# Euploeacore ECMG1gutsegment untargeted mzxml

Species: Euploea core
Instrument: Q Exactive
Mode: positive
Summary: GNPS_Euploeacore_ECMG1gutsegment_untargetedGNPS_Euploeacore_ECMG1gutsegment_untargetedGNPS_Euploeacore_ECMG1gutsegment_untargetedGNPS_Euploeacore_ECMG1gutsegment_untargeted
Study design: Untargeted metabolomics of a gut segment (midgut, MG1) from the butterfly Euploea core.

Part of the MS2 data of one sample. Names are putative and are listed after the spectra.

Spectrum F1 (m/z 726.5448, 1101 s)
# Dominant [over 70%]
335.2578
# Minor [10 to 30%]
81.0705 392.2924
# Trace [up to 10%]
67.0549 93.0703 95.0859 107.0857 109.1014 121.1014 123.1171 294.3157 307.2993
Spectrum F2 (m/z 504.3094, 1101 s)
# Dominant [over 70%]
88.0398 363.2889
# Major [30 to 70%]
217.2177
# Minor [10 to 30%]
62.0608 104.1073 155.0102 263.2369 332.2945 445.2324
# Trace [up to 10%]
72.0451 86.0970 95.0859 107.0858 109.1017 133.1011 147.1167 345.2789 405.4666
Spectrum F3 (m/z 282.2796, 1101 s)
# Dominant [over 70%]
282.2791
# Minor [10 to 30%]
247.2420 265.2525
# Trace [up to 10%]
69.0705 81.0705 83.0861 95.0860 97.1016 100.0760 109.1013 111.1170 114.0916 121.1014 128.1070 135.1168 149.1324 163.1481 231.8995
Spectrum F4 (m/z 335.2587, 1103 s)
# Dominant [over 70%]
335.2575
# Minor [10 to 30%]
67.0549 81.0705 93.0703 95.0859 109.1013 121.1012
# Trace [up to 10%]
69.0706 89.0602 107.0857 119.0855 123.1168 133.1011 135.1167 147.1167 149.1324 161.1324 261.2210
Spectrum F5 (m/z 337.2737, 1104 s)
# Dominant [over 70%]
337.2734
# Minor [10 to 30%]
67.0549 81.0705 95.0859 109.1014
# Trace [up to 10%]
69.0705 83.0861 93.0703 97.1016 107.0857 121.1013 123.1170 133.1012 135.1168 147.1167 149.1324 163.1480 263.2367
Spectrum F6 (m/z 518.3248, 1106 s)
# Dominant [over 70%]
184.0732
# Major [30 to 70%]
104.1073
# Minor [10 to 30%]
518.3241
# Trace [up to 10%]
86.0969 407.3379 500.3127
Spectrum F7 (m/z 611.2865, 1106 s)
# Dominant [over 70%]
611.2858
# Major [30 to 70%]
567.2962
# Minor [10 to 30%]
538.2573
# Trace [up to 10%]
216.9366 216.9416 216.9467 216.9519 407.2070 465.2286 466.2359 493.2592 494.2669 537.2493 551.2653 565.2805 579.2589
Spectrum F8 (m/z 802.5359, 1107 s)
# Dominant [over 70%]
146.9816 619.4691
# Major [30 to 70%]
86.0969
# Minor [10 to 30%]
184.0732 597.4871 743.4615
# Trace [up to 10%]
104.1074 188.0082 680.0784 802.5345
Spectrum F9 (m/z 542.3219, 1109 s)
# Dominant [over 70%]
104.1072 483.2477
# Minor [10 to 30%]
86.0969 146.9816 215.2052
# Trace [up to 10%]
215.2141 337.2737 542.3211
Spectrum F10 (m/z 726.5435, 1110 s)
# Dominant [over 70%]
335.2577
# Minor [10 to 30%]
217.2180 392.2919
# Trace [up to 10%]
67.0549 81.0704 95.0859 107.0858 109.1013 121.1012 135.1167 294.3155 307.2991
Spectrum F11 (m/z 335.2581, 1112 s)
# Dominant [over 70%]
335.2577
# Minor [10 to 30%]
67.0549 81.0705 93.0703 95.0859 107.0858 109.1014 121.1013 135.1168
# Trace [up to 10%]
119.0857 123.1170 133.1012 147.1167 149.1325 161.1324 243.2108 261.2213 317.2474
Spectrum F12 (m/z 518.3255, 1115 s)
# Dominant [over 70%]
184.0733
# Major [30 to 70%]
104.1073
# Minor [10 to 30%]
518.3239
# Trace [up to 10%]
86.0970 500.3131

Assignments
F1 (726.5448): The ion is C41H77NO7P+. Class: Glycerophospholipids.
Fragment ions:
67.0549 = C5H7+
81.0705 = C6H9+
93.0703 = C7H9+
95.0859 = C7H11+
109.1014 = C8H13+
121.1014 = C9H13+
294.3157 = C20H40N+
335.2578 = C21H35O3+
392.2924 = C20H43NO4P+
F2 (504.3094): LPE 20:3, C25H46NO7P, [M+H]+; lysophosphatidylethanolamine by its class-specific fragments.
Fragment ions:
62.0608 = C2H8NO+
72.0451 = C3H6NO+
88.0398 = C3H6NO2+
95.0859 = C7H11+
107.0858 = C8H11+
109.1017 = C8H13+
133.1011 = C10H13+
147.1167 = C11H15+
155.0102 = C3H8O5P+
263.2369 = C18H31O+
332.2945 = C22H38NO+ (loss of C3H9O6P)
345.2789 = C23H37O2+ (loss of C2H10NO5P)
363.2889 = C23H39O3+ (loss of C2H8NO4P)
F3 (282.2796): The ion is C18H36NO+. Class: Fatty Acyls.
Fragment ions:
69.0705 = C5H9+
81.0705 = C6H9+
83.0861 = C6H11+ (loss of C12H25NO)
95.0860 = C7H11+ (loss of C11H25NO)
97.1016 = C7H13+ (loss of C11H23NO)
100.0760 = C5H10NO+ (loss of C13H26)
109.1013 = C8H13+ (loss of C10H23NO)
111.1170 = C8H15+ (loss of C10H21NO)
114.0916 = C6H12NO+ (loss of C12H24)
121.1014 = C9H13+ (loss of C9H23NO)
128.1070 = C7H14NO+ (loss of C11H22)
135.1168 = C10H15+ (loss of C8H21NO)
149.1324 = C11H17+ (loss of C7H19NO)
247.2420 = C18H31+ (loss of H2O + NH3)
265.2525 = C18H33O+ (loss of NH3)
282.2791 = C18H36NO+ precursor
F4 (335.2587): The ion is C21H35O3+. May be an in-source fragment. Confidence 1.00.
Fragment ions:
67.0549 = C5H7+
69.0706 = C5H9+
81.0705 = C6H9+
93.0703 = C7H9+
95.0859 = C7H11+
107.0857 = C8H11+
109.1013 = C8H13+
119.0855 = C9H11+
121.1012 = C9H13+
123.1168 = C9H15+
133.1011 = C10H13+
135.1167 = C10H15+
147.1167 = C11H15+ (loss of C10H20O3)
149.1324 = C11H17+ (loss of C10H18O3)
161.1324 = C12H17+ (loss of C9H18O3)
261.2210 = C18H29O+ (loss of C3H6O2)
335.2575 = C21H35O3+ precursor
F5 (337.2737): The ion is C21H37O3+. May be an in-source fragment. Confidence 1.00.
Fragment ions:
67.0549 = C5H7+
69.0705 = C5H9+
81.0705 = C6H9+
83.0861 = C6H11+
93.0703 = C7H9+
95.0859 = C7H11+
97.1016 = C7H13+
107.0857 = C8H11+
109.1014 = C8H13+
121.1013 = C9H13+
123.1170 = C9H15+
133.1012 = C10H13+
135.1168 = C10H15+
147.1167 = C11H15+ (loss of C10H22O3)
149.1324 = C11H17+ (loss of C10H20O3)
163.1480 = C12H19+ (loss of C9H18O3)
263.2367 = C18H31O+ (loss of C3H6O2)
337.2734 = C21H37O3+ precursor
F6 (518.3248): LPC 18:3, C26H48NO7P, [M+H]+; lysophosphatidylcholine by its class-specific fragments.
Fragment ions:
86.0969 = C5H12N+
104.1073 = C5H14NO+
184.0732 = C5H15NO4P+
500.3127 = C26H47NO6P+ (loss of H2O)
518.3241 = C26H49NO7P+ precursor
F7 (611.2865): C35H39N4O6+; most likely C35H38N4O6 as [M+H]+. No structure assigned. Class: Tetrapyrroles and derivatives. Confidence 0.92.
Fragment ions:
465.2286 = C29H29N4O2+ (loss of C6H10O4)
537.2493 = C32H33N4O4+ (loss of C3H6O2)
538.2573 = C34H36NO5+ (loss of CH3N3O)
551.2653 = C33H35N4O4+ (loss of C2H4O2)
565.2805 = C34H37N4O4+ (loss of CH2O2)
567.2962 = C34H39N4O4+ (loss of CO2)
579.2589 = C34H35N4O5+ (loss of CH4O)
611.2858 = C35H39N4O6+ precursor
Chance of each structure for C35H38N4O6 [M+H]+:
CCC1c2cc3[nH]c4c(c3C)C(=O)C(C(=O)O)c4c3nc(cc4[nH]c(cc(n2)C1C)c(C(C)=O)c4C)C(C)C3CCC(=O)OC 13%
C=Cc1c(C)c2cc3nc(c(CC(=O)O)c4[nH]c(c(C)c5nc(cc1[nH]2)C(C)=C5CC)c(C)c4C(=O)O)C(CCC(=O)O)C3C 7%
C=Cc1c(C)c2cc3nc(c(CC(=O)OC)c4nc(cc5[nH]c(cc1[nH]2)c(C)c5CC)C(C)=C4C(=O)O)C(CCC(=O)O)C3C 5%
C=CC1=C(C)c2cc3nc(c(CC(=O)O)c4[nH]c(cc5[nH]c(cc1n2)c(C)c5CC)c(C)c4C(=O)O)C(CCC(=O)O)C3CC 4%
CCC1=C(C)C2=NC1=CC1=NC(=C(CC(=O)O)C3=NC(=CC4=NC(=C2)C(CC)=C4C)C(C)C3CCC(=O)OC)C(C(=O)O)=C1C (in silico) 3%
other 68%
F8 (802.5359): C44H78NNaO8P+; most likely C44H78NO8P as [M+Na]+. No structure assigned. Class: Glycerophospholipids. Confidence 0.94.
Fragment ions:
86.0969 = C5H12N+
104.1074 = C5H14NO+
146.9816 = C2H5NaO4P+
743.4615 = C41H69NaO8P+ (loss of C3H9N)
802.5345 = C44H78NNaO8P+ precursor
F9 (542.3219): C26H50NNaO7P+; most likely C26H50NO7P as [M+Na]+. No structure assigned. Class: Glycerophospholipids.
Fragment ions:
86.0969 = C5H12N+
104.1072 = C5H14NO+
146.9816 = C2H5NaO4P+
337.2737 = C21H37O3+
483.2477 = C23H41NaO7P+ (loss of C3H9N)
542.3211 = C26H50NNaO7P+ precursor
F10 (726.5435): The ion is C41H77NO7P+. Class: Glycerophospholipids.
Fragment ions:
67.0549 = C5H7+
81.0704 = C6H9+
95.0859 = C7H11+
109.1013 = C8H13+
121.1012 = C9H13+
135.1167 = C10H15+
294.3155 = C20H40N+
307.2991 = C21H39O+
335.2577 = C21H35O3+
392.2919 = C20H43NO4P+
F11 (335.2581): The ion is C21H35O3+. Confidence 1.00.
Fragment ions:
67.0549 = C5H7+
81.0705 = C6H9+
93.0703 = C7H9+
95.0859 = C7H11+
107.0858 = C8H11+
109.1014 = C8H13+
119.0857 = C9H11+
121.1013 = C9H13+
123.1170 = C9H15+
133.1012 = C10H13+
135.1168 = C10H15+
147.1167 = C11H15+ (loss of C10H20O3)
149.1325 = C11H17+ (loss of C10H18O3)
161.1324 = C12H17+ (loss of C9H18O3)
243.2108 = C18H27+ (loss of C3H8O3)
261.2213 = C18H29O+ (loss of C3H6O2)
317.2474 = C21H33O2+ (loss of H2O)
335.2577 = C21H35O3+ precursor
F12 (518.3255): LPC 18:3, C26H48NO7P, [M+H]+; lysophosphatidylcholine by its class-specific fragments.
Fragment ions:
104.1073 = C5H14NO+
184.0733 = C5H15NO4P+
500.3131 = C26H47NO6P+ (loss of H2O)
518.3239 = C26H49NO7P+ precursor
